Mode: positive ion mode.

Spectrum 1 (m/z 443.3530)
{121.102, 196} <C9H13+>
{133.101, 130} <C10H13+>
{177.164, 309} <C13H21+>
{189.163, 190} <C14H21+>
{249.185, 125} <C16H25O2+ (C13H22O lost)>
{407.330, 164} <C29H43O+ (2 H2O lost)>
{413.342, 213} <C28H45O2+ (CH2O lost)>
{425.343, 999} <C29H45O2+ (H2O lost)>
{426.347, 200}
{443.352, 505} <C29H47O3+ (precursor)>
Which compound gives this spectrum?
Composition C29H47O3+; not identified further. Confidence 1.00. tR 385 s.

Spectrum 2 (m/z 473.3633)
{145.100, 609} <C11H13+>
{161.131, 720} <C12H17+>
{173.133, 535} <C13H17+>
{177.163, 661} <C13H21+>
{203.181, 650} <C15H23+>
{409.310, 542} <C28H41O2+ (C2H8O2 lost)>
{437.341, 999} <C30H45O2+ (2 H2O lost)>
{455.323, 683}
{455.349, 750} <C30H47O3+ (H2O lost)>
{471.309, 479}
Annotation?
Composition C30H49O4+; not identified further. Class: Prenol lipids. Confidence 1.00. tR 402 s.

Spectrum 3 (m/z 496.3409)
{86.097, 33} <C5H12N+>
{104.107, 244} <C5H14NO+>
{105.113, 27}
{125.000, 66} <C2H6O4P+>
{184.073, 684} <C5H15NO4P+>
{185.079, 38}
{457.331, 28} <C22H50O7P+ (C2HN lost)>
{476.301, 30}
{478.323, 41}
{496.340, 999} <C24H51NO7P+ (precursor)>
What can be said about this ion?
[M+H]+ of LPC 16:0, C24H50NO7P (rule-based lipid annotation). tR 435 s.

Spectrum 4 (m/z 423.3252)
{145.101, 451} <C11H13+>
{159.117, 270} <C12H15+>
{173.134, 503}
{175.149, 270} <C13H19+>
{177.163, 724} <C13H21+>
{189.166, 299}
{201.163, 292} <C15H21+>
{203.177, 263}
{377.322, 418} <C28H41+ (CH2O2 lost)>
{423.326, 999} <C29H43O2+ (precursor)>
What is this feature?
Composition C29H43O2+; not identified further. Confidence 0.98. tR 404 s.

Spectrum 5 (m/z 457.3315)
{145.101, 237} <C11H13+>
{159.118, 300} <C12H15+>
{187.149, 238} <C14H19+>
{189.163, 294} <C14H21+>
{201.162, 216}
{423.322, 228}
{439.318, 575} <C29H43O3+ (H2O lost)>
{441.343, 384}
{455.307, 277}
{457.335, 999} <C29H45O4+ (precursor)>
Best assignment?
Composition C29H45O4+; not identified further. Confidence 0.95. tR 443 s.

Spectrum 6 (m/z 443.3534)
{119.085, 136} <C9H11+>
{157.101, 101} <C12H13+>
{159.117, 164} <C12H15+>
{161.132, 111} <C12H17+>
{175.149, 113} <C13H19+>
{189.167, 119}
{407.334, 173} <C29H43O+ (2 H2O lost)>
{425.340, 778} <C29H45O2+ (H2O lost)>
{426.343, 150}
{443.351, 999} <C29H47O3+ (precursor)>
What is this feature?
Composition C29H47O3+; not identified further. Confidence 1.00. tR 437 s.

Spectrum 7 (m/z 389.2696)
{145.102, 104} <C11H13+>
{147.115, 138}
{309.257, 96} <C23H33+ (CH4O4 lost)>
{325.253, 337} <C23H33O+ (CH2O2 + H2O lost)>
{353.248, 159} <C24H33O2+ (2 H2O lost)>
{355.262, 113}
{371.261, 999} <C24H35O3+ (H2O lost)>
{372.263, 225}
{373.267, 122}
{389.270, 187} <C24H37O4+ (precursor)>
What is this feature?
Composition C24H37O4+; not identified further. Class: Steroids and steroid derivatives. Confidence 1.00. tR 360 s.

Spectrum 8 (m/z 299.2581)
{81.071, 378} <C6H9+>
{83.087, 470} <C6H11+>
{95.086, 398} <C7H11+>
{97.102, 557} <C7H13+>
{109.101, 406} <C8H13+ (C10H22O3 lost)>
{207.177, 284}
{245.226, 425} <C18H29+ (3 H2O lost)>
{263.236, 779} <C18H31O+ (2 H2O lost)>
{281.250, 999} <C18H33O2+ (H2O lost)>
{282.248, 324}
Identity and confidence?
Composition C18H35O3+; not identified further. Confidence 1.00. tR 443 s.

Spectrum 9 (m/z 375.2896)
{83.086, 138} <C6H11+>
{135.115, 118}
{161.136, 109}
{177.129, 132} <C12H17O+ (C12H22O2 lost)>
{195.140, 112}
{215.175, 118}
{275.192, 118}
{357.279, 999} <C24H37O2+ (H2O lost)>
{358.283, 273}
{373.278, 127}
Identity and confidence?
Composition C24H39O3+; not identified further. Class: Steroids and steroid derivatives. Confidence 1.00. tR 380 s.

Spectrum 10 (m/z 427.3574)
{161.133, 205} <C12H17+>
{175.148, 238} <C13H19+>
{189.165, 306} <C14H21+>
{193.160, 368} <C13H21O+>
{205.159, 706} <C14H21O+>
{207.176, 234} <C14H23O+>
{219.174, 232} <C15H23O+>
{233.191, 358} <C16H25O+ (C13H22O lost)>
{409.348, 541} <C29H45O+ (H2O lost)>
{427.357, 999} <C29H47O2+ (precursor)>
What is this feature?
Composition C29H47O2+; not identified further. Class: Prenol lipids. Confidence 1.00. tR 437 s.

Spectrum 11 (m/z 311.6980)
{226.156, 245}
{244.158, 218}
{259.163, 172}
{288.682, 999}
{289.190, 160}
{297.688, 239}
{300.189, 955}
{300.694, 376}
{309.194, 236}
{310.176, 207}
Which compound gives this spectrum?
Not annotated. tR 384 s.

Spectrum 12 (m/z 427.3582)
{135.116, 269} <C10H15+>
{149.131, 368}
{175.147, 287} <C13H19+>
{176.150, 284}
{177.163, 353} <C13H21+>
{219.174, 426} <C15H23O+>
{233.188, 278} <C16H25O+ (C13H22O lost)>
{409.350, 999} <C29H45O+ (H2O lost)>
{410.346, 417}
{427.358, 748} <C29H47O2+ (precursor)>
What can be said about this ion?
Composition C29H47O2+; not identified further. Confidence 0.97. tR 407 s.

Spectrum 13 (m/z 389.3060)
{109.101, 96} <C8H13+>
{121.104, 72}
{135.117, 158} <C10H15+>
{149.128, 78}
{161.132, 80} <C12H17+>
{163.148, 74} <C12H19+>
{175.150, 113} <C13H19+>
{235.169, 149} <C15H23O2+ (C10H18O lost)>
{371.295, 999} <C25H39O2+ (H2O lost)>
{372.299, 84}
Best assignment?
Composition C25H41O3+; not identified further. Class: Steroids and steroid derivatives. Confidence 1.00. tR 412 s.

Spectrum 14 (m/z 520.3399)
{104.107, 149} <C5H14NO+>
{125.001, 40} <C2H6O4P+>
{184.073, 440} <C5H15NO4P+>
{457.332, 84}
{458.332, 55}
{479.314, 451} <C24H48O7P+ (C2H3N lost)>
{480.315, 108}
{481.330, 63} <C24H50O7P+ (C2HN lost)>
{502.335, 35}
{520.341, 999} <C26H51NO7P+ (precursor)>
Which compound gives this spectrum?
[M+H]+ of LPC 18:2, C26H50NO7P (rule-based lipid annotation). tR 417 s.

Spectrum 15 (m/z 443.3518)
{121.102, 128} <C9H13+>
{149.133, 117} <C11H17+>
{177.164, 289} <C13H21+>
{203.177, 168}
{249.187, 180} <C16H25O2+ (C13H22O lost)>
{407.329, 162} <C29H43O+ (2 H2O lost)>
{413.342, 289} <C28H45O2+ (CH2O lost)>
{425.341, 999} <C29H45O2+ (H2O lost)>
{426.345, 247}
{443.350, 469} <C29H47O3+ (precursor)>
What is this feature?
Composition C29H47O3+; not identified further. Confidence 1.00. tR 383 s.

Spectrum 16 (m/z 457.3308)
{133.102, 150} <C10H13+>
{177.162, 261}
{189.165, 234} <C14H21+>
{245.154, 125} <C16H21O2+>
{411.325, 134} <C28H43O2+ (CH2O2 lost)>
{421.311, 123} <C29H41O2+ (2 H2O lost)>
{439.323, 440} <C29H43O3+ (H2O lost)>
{440.325, 181}
{455.348, 132}
{457.333, 999} <C29H45O4+ (precursor)>
What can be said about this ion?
Composition C29H45O4+; not identified further. Confidence 1.00. tR 377 s.

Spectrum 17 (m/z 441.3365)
{145.101, 235} <C11H13+>
{173.132, 270} <C13H17+>
{187.148, 233} <C14H19+>
{189.165, 230} <C14H21+>
{191.178, 235} <C14H23+>
{203.178, 298}
{233.158, 216}
{423.326, 868} <C29H43O2+ (H2O lost)>
{424.332, 262}
{441.336, 999} <C29H45O3+ (precursor)>
What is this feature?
Composition C29H45O3+; not identified further. Confidence 1.00. tR 406 s.

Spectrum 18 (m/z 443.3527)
{97.066, 111} <C6H9O+>
{121.100, 98} <C9H13+>
{159.118, 153} <C12H15+>
{193.158, 99} <C13H21O+>
{199.146, 122}
{213.165, 90} <C16H21+>
{367.300, 100} <C26H39O+ (C3H8O2 lost)>
{425.342, 488} <C29H45O2+ (H2O lost)>
{426.338, 109}
{443.352, 999} <C29H47O3+ (precursor)>
Identity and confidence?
Composition C29H47O3+; not identified further. Confidence 1.00. tR 439 s.

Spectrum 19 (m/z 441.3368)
{177.164, 188} <C13H21+>
{189.164, 176} <C14H21+>
{191.179, 184} <C14H23+>
{201.163, 183} <C15H21+>
{203.179, 189} <C15H23+>
{291.194, 168} <C18H27O3+ (C11H18 lost)>
{395.332, 252} <C28H43O+ (CH2O2 lost)>
{423.326, 685} <C29H43O2+ (H2O lost)>
{424.329, 174}
{441.336, 999} <C29H45O3+ (precursor)>
Which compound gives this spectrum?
Composition C29H45O3+; not identified further. Confidence 1.00. tR 405 s.

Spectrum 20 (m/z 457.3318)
{149.096, 194} <C10H13O+>
{175.148, 81} <C13H19+>
{189.163, 86} <C14H21+>
{231.138, 80} <C15H19O2+>
{393.317, 189} <C28H41O+ (CH2O2 + H2O lost)>
{411.327, 357} <C28H43O2+ (CH2O2 lost)>
{412.330, 102}
{421.312, 89} <C29H41O2+ (2 H2O lost)>
{439.321, 290} <C29H43O3+ (H2O lost)>
{457.333, 999} <C29H45O4+ (precursor)>
Which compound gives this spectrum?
Composition C29H45O4+; not identified further. Confidence 1.00. tR 415 s.

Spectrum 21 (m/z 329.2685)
{81.071, 310}
{95.086, 189} <C7H11+>
{109.102, 301} <C8H13+>
{121.101, 206} <C9H13+>
{123.117, 273} <C9H15+>
{135.116, 170} <C10H15+ (C9H22O4 lost)>
{261.221, 367} <C18H29O+ (CH8O3 lost)>
{279.231, 999} <C18H31O2+ (CH6O2 lost)>
{311.263, 175}
{329.269, 220} <C19H37O4+ (precursor)>
What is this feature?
Composition C19H37O4+; not identified further. Confidence 1.00. tR 424 s.

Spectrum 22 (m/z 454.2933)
{121.103, 127}
{155.011, 203} <C3H8O5P+>
{233.154, 179} <C15H21O2+>
{313.274, 999} <C19H37O3+ (C2H8NO4P lost)>
{314.277, 294}
{409.299, 129}
{436.283, 199} <C21H43NO6P+ (H2O lost)>
{439.328, 440}
{452.308, 222}
{454.292, 658} <C21H45NO7P+ (precursor)>
Annotation?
Level 3: LPE 16:0 | C21H44NO7P | [M+H]+. tR 431 s.

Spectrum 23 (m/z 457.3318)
{161.132, 490} <C12H17+>
{173.132, 472} <C13H17+>
{175.148, 494} <C13H19+>
{177.167, 478}
{187.148, 486} <C14H19+>
{189.163, 694} <C14H21+>
{203.179, 573} <C15H23+>
{439.320, 999} <C29H43O3+ (H2O lost)>
{455.351, 725}
{457.334, 876} <C29H45O4+ (precursor)>
What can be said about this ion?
Composition C29H45O4+; not identified further. Confidence 0.99. tR 436 s.

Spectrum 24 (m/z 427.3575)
{177.163, 289} <C13H21+>
{189.164, 327} <C14H21+>
{193.159, 400} <C13H21O+>
{201.163, 227} <C15H21+>
{205.159, 681} <C14H21O+>
{207.175, 356} <C14H23O+>
{221.189, 237} <C15H25O+>
{233.189, 248} <C16H25O+ (C13H22O lost)>
{409.346, 528} <C29H45O+ (H2O lost)>
{427.359, 999} <C29H47O2+ (precursor)>
Best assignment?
Composition C29H47O2+; not identified further. Class: Prenol lipids. Confidence 1.00. tR 438 s.

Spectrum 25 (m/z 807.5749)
{357.280, 127} <C24H37O2+>
{358.283, 51}
{413.267, 108}
{415.282, 999}
{416.285, 246}
{433.292, 197}
{434.297, 53}
{608.421, 154}
{608.921, 118}
{807.578, 234} <C48H80NaO8+ (precursor)>
What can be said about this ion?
Composition C48H80NaO8+; not identified further. Class: Steroids and steroid derivatives. Confidence 1.00. tR 385 s.

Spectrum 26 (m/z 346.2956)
{81.069, 421} <C6H9+>
{95.085, 283} <C7H11+>
{109.102, 404} <C8H13+>
{123.117, 434} <C9H15+>
{161.131, 286}
{165.127, 388} <C11H17O+ (C8H23NO3 lost)>
{261.221, 940} <C18H29O+ (CH11NO3 lost)>
{279.232, 999} <C18H31O2+ (CH9NO2 lost)>
{297.239, 450}
{311.260, 759} <C19H35O3+ (H2O + NH3 lost)>
What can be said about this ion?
Composition C19H40NO4+; not identified further. Confidence 0.99. tR 424 s.

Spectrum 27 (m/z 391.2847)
{145.102, 159} <C11H13+>
{199.148, 77} <C15H19+ (C9H20O4 lost)>
{309.258, 547} <C23H33+ (CH6O4 lost)>
{310.261, 111}
{337.254, 198} <C24H33O+ (3 H2O lost)>
{355.263, 707} <C24H35O2+ (2 H2O lost)>
{356.265, 161}
{373.274, 999} <C24H37O3+ (H2O lost)>
{374.276, 198}
{391.285, 421} <C24H39O4+ (precursor)>
Best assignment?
Tentative: 12-Ketolithocholic acid (C24H38O4, [M+H]+), CC(CCC(=O)O)C1CCC2C3CCC4CC(O)CCC4(C)C3CC(=O)C12C, or a close isomer. tR 356 s.

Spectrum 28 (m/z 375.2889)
{107.091, 106}
{133.101, 120} <C10H13+>
{135.119, 132}
{189.165, 163} <C14H21+ (C10H18O3 lost)>
{195.140, 177}
{261.184, 106} <C17H25O2+ (C7H14O lost)>
{357.280, 999} <C24H37O2+ (H2O lost)>
{358.267, 130}
{358.298, 132}
{373.770, 106}
What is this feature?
Composition C24H39O3+; not identified further. Class: Steroids and steroid derivatives. Confidence 1.00. tR 379 s.

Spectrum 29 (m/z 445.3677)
{145.103, 261}
{159.117, 578} <C12H15+>
{177.165, 257} <C13H21+>
{187.148, 257} <C14H19+>
{193.158, 410} <C13H21O+>
{201.165, 265} <C15H21+>
{219.173, 425}
{427.356, 999} <C29H47O2+ (H2O lost)>
{428.366, 313}
{443.311, 622}
What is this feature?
Composition C29H49O3+; not identified further. Confidence 0.99. tR 397 s.

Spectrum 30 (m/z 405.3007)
{145.100, 259} <C11H13+>
{199.150, 184} <C15H19+>
{309.258, 776} <C23H33+ (C2H8O4 lost)>
{310.262, 325}
{337.249, 323}
{355.265, 704} <C24H35O2+ (CH6O2 lost)>
{356.263, 183}
{373.272, 999} <C24H37O3+ (CH4O lost)>
{374.273, 162}
{405.299, 822} <C25H41O4+ (precursor)>
Which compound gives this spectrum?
Level 3: C25H40O4 | [M+H]+ | methyl (3alpha)-3-hydroxy-12-oxocholan-24-oate or isomer | COC(=O)CCC(C)C1CCC2C3CCC4CC(O)CCC4(C)C3CC(=O)C12C. tR 438 s.

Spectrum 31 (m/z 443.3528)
{97.065, 113} <C6H9O+>
{159.117, 126} <C12H15+>
{189.165, 108} <C14H21+>
{193.159, 97} <C13H21O+>
{201.162, 87}
{367.299, 135} <C26H39O+ (C3H8O2 lost)>
{407.329, 126} <C29H43O+ (2 H2O lost)>
{425.341, 533} <C29H45O2+ (H2O lost)>
{426.343, 136}
{443.351, 999} <C29H47O3+ (precursor)>
Best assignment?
Composition C29H47O3+; not identified further. Confidence 1.00. tR 439 s.

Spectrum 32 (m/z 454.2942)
{135.120, 175}
{149.132, 261} <C11H17+>
{155.013, 164}
{159.124, 162}
{177.166, 533}
{313.275, 999} <C19H37O3+ (C2H8NO4P lost)>
{411.321, 169}
{436.282, 233} <C21H43NO6P+ (H2O lost)>
{439.318, 545}
{454.296, 593} <C21H45NO7P+ (precursor)>
Which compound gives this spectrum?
lysophosphatidylethanolamine; LPE 16:0; C21H44NO7P; [M+H]+. tR 433 s.

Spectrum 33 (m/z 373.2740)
{107.087, 121} <C8H11+>
{149.136, 107}
{159.118, 77}
{186.142, 75}
{232.088, 79}
{355.232, 175}
{355.265, 999} <C24H35O2+ (H2O lost)>
{359.177, 75}
{371.220, 87}
{373.274, 831} <C24H37O3+ (precursor)>
Annotation?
Composition C24H37O3+; not identified further. Confidence 0.96. tR 370 s.

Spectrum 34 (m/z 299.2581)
{83.086, 348} <C6H11+>
{95.087, 215}
{97.102, 427} <C7H13+>
{111.117, 334} <C8H15+ (C10H20O3 lost)>
{125.132, 157} <C9H17+ (C9H18O3 lost)>
{135.118, 151} <C10H15+ (C8H20O3 lost)>
{245.226, 394} <C18H29+ (3 H2O lost)>
{263.237, 664} <C18H31O+ (2 H2O lost)>
{264.243, 147}
{281.247, 999} <C18H33O2+ (H2O lost)>
Best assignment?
Composition C18H35O3+; not identified further. Confidence 1.00. tR 444 s.

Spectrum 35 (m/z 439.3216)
{147.117, 97} <C11H15+>
{177.165, 775} <C13H21+>
{189.160, 143}
{219.171, 109}
{313.253, 157} <C22H33O+ (C7H10O2 lost)>
{395.334, 183} <C28H43O+ (CO2 lost)>
{396.328, 106}
{421.310, 99} <C29H41O2+ (H2O lost)>
{437.196, 579}
{439.320, 999} <C29H43O3+ (precursor)>
Identity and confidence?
Composition C29H43O3+; not identified further. Confidence 0.91. tR 376 s.
Ranked candidates for C29H44O4 [M+H-H2O]+: CC12CCC(C(=O)O)CC1C1=CC(=O)C3C4(C)CCC(O)C(C)(C)C4CCC3(C)C1(C)CC2 (10%); CC(C)=CCCC1=C2C(CC3(C)C2CC(O)C2C4(C)CCC(O)C(C)C4CCC23C)OC1=O (9%); none of these (81%)

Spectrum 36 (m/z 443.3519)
{133.102, 209} <C10H13+>
{147.117, 320} <C11H15+>
{175.148, 176} <C13H19+>
{177.163, 386} <C13H21+>
{249.186, 224} <C16H25O2+ (C13H22O lost)>
{407.335, 243}
{413.343, 250} <C28H45O2+ (CH2O lost)>
{425.342, 999} <C29H45O2+ (H2O lost)>
{426.341, 227}
{443.354, 940} <C29H47O3+ (precursor)>
Identity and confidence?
Composition C29H47O3+; not identified further. Confidence 1.00. tR 386 s.

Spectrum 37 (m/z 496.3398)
{86.097, 44} <C5H12N+>
{104.107, 286} <C5H14NO+>
{125.000, 94} <C2H6O4P+>
{184.074, 858} <C5H15NO4P+>
{185.078, 46}
{186.077, 20}
{258.113, 32}
{313.277, 36}
{478.331, 73} <C24H49NO6P+ (H2O lost)>
{496.340, 999} <C24H51NO7P+ (precursor)>
Best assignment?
lysophosphatidylcholine; LPC 16:0; C24H50NO7P; [M+H]+. tR 436 s.

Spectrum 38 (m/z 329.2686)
{81.071, 291}
{95.086, 383} <C7H11+>
{109.102, 207} <C8H13+>
{123.119, 282}
{147.117, 220} <C11H15+ (C8H22O4 lost)>
{187.134, 248} <C10H19O3+ (C9H18O lost)>
{261.221, 344} <C18H29O+ (CH8O3 lost)>
{279.233, 999} <C18H31O2+ (CH6O2 lost)>
{293.247, 206} <C19H33O2+ (2 H2O lost)>
{329.271, 245} <C19H37O4+ (precursor)>
What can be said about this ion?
Composition C19H37O4+; not identified further. Confidence 1.00. tR 425 s.

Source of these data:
Organism or sample type: Mus musculus
Mass spectrometer: Bruker impact HD (Q-TOF)
Preparation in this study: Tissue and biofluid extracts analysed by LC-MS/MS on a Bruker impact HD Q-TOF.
Sample: time: embryonic day 17.5; treatment: poly(I:C) (maternal immune stimulation)
Study: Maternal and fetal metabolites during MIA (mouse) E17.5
